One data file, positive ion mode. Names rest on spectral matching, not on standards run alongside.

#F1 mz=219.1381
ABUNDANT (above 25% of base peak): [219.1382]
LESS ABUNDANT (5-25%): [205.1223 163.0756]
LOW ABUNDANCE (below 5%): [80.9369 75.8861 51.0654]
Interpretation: Composition C14H19O2+; not identified further. Observed at 5.0 min.
Peak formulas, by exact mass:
  219.1382: C14H19O2+ (precursor)
  205.1223: C13H17O2+
  163.0756: C10H11O2+

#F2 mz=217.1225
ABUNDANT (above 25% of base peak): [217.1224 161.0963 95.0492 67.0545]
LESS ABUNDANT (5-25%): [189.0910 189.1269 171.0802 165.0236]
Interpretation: Composition C14H17O2+; not identified further. Observed at 5.4 min.
Peak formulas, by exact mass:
  217.1224: C14H17O2+ (precursor)
  189.1269: C13H17O+
  189.0910: C12H13O2+
  171.0802: C12H11O+
  161.0963: C11H13O+
  95.0492: C6H7O+
  67.0545: C5H7+

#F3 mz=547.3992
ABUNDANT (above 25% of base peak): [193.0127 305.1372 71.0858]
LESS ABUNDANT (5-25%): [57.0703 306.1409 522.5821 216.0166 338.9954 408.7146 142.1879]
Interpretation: Level 2: Tris(2-ethylhexyl)trimellitate | C33H54O6 | [M+H]+ | CCCCC(CC)COC(=O)c1ccc(C(=O)OCC(CC)CCCC)c(C(=O)OCC(CC)CCCC)c1 Stereochemistry is not determined. Compound class: Benzene and substituted derivatives. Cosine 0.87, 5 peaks. Observed at 10.1 min.
Peak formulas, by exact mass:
  305.1372: C17H21O5+
  193.0127: C9H5O5+
  71.0858: C5H11+
  57.0703: C4H9+

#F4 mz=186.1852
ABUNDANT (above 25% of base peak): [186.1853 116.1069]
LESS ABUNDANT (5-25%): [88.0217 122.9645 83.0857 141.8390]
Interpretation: Likely formula C11H23NO ([M+H]+, ion C11H24NO+). Observed at 5.6 min.
Ranked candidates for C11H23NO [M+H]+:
  3-methyl-N-(2-methylbutyl)pentanamide, CCC(C)CNC(=O)CC(C)CC (0.07)
  N-[(2S)-2-methylbutyl]hexanamide, CCCCCC(=O)NCC(C)CC (0.06)
  CCC(C)CNC(=O)C(C)C(C)C (in silico) (0.06)
  4-methyl-N-(2-methylbutyl)pentanamide, CCC(C)CNC(=O)CCC(C)C (0.05)
  N-pentylhexanamide, CCCCCNC(=O)CCCCC (0.03)
  other (0.73)
Peak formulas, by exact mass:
  186.1853: C11H24NO+ (precursor)
  116.1069: C6H14NO+
  83.0857: C6H11+

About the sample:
Mass spectrometer: Q Exactive
Sample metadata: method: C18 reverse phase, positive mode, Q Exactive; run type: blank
Dataset: CMI - SEED - Cecum Metabolomics
